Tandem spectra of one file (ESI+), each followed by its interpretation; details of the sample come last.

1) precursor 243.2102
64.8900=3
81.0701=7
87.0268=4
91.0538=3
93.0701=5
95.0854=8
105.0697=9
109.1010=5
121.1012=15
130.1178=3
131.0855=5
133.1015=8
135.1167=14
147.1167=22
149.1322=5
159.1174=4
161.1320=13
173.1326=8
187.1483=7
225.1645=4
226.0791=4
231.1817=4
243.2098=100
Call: The ion is C18H27+. Estimated probability 1.00. RT 321 s.
Candidates for C18H28O [M+H-H2O]+, with the chance of each: CCC=CCC=CCC=CC=CC(O)CC=CCC (in silico), p=0.04 | CCC=CCC=CC=CC(O)CC=CCC=CCC (in silico), p=0.03 | CCC=CCC=CCC=CCC=CC=CC(O)CC (in silico), p=0.03 | something else, p=0.90

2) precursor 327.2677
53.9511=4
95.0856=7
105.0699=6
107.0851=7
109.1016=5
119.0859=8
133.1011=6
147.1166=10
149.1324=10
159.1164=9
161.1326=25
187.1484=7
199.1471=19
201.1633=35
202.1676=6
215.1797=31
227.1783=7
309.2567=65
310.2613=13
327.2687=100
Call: The ion is C23H35O+. Class: Steroids and steroid derivatives. Estimated probability 0.98. RT 325 s.
Candidates, with the chance of each: C=C1C=CCC23CCC4C(CCC5CC(O)CCC54C)C2CCC13 as [M+H]+, p=0.18 | C#CC(C)C1CCC2C3CC=C4CC(O)CCC4(C)C3CCC12C as [M+H]+, p=0.09 | CC1CC(O)CC2CCC3=C4CCC5CCCCC5C4=CCC3C12 as [M+H]+, p=0.05 | C=C=CC(O)C1CCC2C3CCC4CC(O)CCC4(C)C3CCC12C as [M+H-H2O]+, p=0.04 | something else, p=0.64

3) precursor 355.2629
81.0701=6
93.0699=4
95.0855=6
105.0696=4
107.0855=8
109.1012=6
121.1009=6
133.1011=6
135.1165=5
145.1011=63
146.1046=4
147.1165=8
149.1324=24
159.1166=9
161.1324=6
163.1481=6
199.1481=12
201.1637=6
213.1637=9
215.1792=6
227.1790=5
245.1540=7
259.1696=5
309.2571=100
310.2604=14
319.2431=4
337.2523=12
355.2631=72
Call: Fragments: 309.2571 C23H33+, 145.1011 C11H13+. The ion is C24H35O2+. Estimated probability 1.00. RT 327 s.

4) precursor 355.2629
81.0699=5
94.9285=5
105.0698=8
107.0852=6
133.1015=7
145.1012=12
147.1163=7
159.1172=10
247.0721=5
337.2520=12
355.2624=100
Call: The ion is C24H35O2+. Estimated probability 1.00. RT 337 s.

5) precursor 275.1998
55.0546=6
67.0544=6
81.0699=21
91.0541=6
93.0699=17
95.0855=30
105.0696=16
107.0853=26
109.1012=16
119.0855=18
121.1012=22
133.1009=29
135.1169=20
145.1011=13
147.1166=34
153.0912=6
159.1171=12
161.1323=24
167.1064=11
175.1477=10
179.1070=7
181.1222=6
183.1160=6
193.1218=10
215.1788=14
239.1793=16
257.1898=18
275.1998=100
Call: Peaks explained: 147.1166 C11H15+, 95.0855 C7H11+. The ion is C18H27O2+. Estimated probability 1.00. RT 344 s.

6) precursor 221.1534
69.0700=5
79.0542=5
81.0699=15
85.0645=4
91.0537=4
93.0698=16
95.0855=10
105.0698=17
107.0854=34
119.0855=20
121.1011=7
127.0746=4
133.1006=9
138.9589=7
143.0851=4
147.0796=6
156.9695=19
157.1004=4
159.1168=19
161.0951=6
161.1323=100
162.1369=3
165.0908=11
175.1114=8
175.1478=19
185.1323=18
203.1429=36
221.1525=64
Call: Fragment formulas: 203.1429 C14H19O+, 161.1323 C12H17+. The ion is C14H21O2+. Estimated probability 1.00. RT 344 s.

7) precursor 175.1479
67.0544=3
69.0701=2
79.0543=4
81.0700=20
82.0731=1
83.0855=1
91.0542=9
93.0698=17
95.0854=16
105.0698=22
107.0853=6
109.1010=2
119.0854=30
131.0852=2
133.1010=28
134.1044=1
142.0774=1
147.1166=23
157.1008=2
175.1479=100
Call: The ion is C13H19+. Estimated probability 1.00. RT 345 s.
Candidates for C13H20O [M+H-H2O]+, with the chance of each: 2,5,5-trimethyl-1,3,6,7-tetrahydronaphthalen-2-ol, CC1(O)CC=C2C(=CCCC2(C)C)C1, p=0.12 | CC1=CC2=CC(O)CC(C)(C)C2CC1 (in silico), p=0.03 | something else, p=0.85

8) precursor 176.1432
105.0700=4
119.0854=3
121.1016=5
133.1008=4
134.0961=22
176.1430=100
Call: Fragment formulas: 134.0961 C9H12N+, 121.1016 C9H13+, 105.0700 C8H9+. The ion is C12H18N+. Estimated probability 0.99. RT 356 s.

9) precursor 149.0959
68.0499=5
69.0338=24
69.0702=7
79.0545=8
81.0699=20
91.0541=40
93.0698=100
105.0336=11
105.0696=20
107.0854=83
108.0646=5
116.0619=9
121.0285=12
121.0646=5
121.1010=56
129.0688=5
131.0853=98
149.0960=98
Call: The ion is C10H13O+. Estimated probability 1.00. RT 367 s.

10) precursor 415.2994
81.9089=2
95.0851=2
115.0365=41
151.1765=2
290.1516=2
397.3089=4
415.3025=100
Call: Not annotated. RT 380 s.

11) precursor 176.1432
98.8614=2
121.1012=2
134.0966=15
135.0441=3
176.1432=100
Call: The ion is C12H18N+. Estimated probability 0.99. RT 392 s.

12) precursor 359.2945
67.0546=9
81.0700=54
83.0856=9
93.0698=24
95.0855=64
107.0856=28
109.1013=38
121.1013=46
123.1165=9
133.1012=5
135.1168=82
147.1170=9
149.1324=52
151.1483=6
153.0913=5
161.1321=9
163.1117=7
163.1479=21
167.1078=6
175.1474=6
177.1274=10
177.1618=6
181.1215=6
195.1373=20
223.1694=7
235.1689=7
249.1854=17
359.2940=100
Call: Level 2: Lithocholic acid | C24H40O3 | [M+H-H2O]+ | CC(CCC(=O)O)C1CCC2C3CCC4CC(O)CCC4(C)C3CCC12C. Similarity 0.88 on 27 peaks. RT 395 s.

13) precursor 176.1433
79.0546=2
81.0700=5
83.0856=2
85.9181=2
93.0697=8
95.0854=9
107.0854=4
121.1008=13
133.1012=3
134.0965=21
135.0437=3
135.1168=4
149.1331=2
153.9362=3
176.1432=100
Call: The ion is C12H18N+. Estimated probability 0.99. RT 403 s.

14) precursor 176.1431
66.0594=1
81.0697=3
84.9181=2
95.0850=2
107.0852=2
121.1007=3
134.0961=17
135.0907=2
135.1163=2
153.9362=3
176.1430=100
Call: The ion is C12H18N+. Estimated probability 0.99. RT 415 s.

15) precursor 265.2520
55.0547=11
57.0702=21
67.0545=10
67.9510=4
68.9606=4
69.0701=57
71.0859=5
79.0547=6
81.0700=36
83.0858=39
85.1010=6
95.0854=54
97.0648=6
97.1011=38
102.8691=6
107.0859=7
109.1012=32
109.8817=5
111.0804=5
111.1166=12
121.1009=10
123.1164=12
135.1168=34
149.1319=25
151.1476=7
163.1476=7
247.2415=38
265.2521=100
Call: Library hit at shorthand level: FA 18:1 | C18H34O2 | [M+H-H2O]+. Double-bond position and branching are not determined. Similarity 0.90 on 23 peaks. RT 420 s.

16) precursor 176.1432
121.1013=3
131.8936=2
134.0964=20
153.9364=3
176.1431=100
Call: The ion is C12H18N+. Estimated probability 0.99. RT 426 s.

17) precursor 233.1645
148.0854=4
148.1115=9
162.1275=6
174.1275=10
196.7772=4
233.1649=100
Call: Fragment formulas: 174.1275 C12H16N+, 148.1115 C10H14N+. The ion is C14H21N2O+. Estimated probability 0.98. RT 430 s.

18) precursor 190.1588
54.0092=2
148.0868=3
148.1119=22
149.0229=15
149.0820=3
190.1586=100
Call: The ion is C13H20N+. Estimated probability 1.00. RT 431 s.
Candidates for C13H19N [M+H]+, with the chance of each: 3,3-dimethyl-6-propan-2-yl-1,2-dihydroindole, CC(C)c1ccc2c(c1)NCC2(C)C, p=0.04 | 2-methyl-8-propan-2-yl-1,2,3,4-tetrahydroquinoline, CC1CCc2cccc(C(C)C)c2N1, p=0.04 | 3,3-dimethyl-7-propan-2-yl-1,2-dihydroindole, CC(C)c1cccc2c1NCC2(C)C, p=0.04 | something else, p=0.88

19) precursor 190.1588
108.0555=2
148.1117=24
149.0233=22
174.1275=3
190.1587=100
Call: The ion is C13H20N+. Estimated probability 1.00. RT 441 s.
Candidates for C13H19N [M+H]+, with the chance of each: 3,3-dimethyl-6-propan-2-yl-1,2-dihydroindole, CC(C)c1ccc2c(c1)NCC2(C)C, p=0.04 | 2-methyl-8-propan-2-yl-1,2,3,4-tetrahydroquinoline, CC1CCc2cccc(C(C)C)c2N1, p=0.04 | 3,3-dimethyl-7-propan-2-yl-1,2-dihydroindole, CC(C)c1cccc2c1NCC2(C)C, p=0.04 | something else, p=0.88

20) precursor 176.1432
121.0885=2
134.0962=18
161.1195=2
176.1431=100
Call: The ion is C12H18N+. Estimated probability 0.99. RT 447 s.

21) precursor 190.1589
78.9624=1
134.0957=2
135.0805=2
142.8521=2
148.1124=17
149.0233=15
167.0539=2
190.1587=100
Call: The ion is C13H20N+. Estimated probability 1.00. RT 452 s.

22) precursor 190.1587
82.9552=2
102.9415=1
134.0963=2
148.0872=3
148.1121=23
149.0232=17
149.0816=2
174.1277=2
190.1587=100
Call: The ion is C13H20N+. Estimated probability 1.00. RT 462 s.

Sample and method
Species: Rattus
Acquired on: Q Exactive
Preparation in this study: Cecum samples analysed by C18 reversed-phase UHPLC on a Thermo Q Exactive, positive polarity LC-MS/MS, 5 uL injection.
Material: cecum
Method: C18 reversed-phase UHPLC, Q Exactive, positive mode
Data set: SEED - Rat Cecum
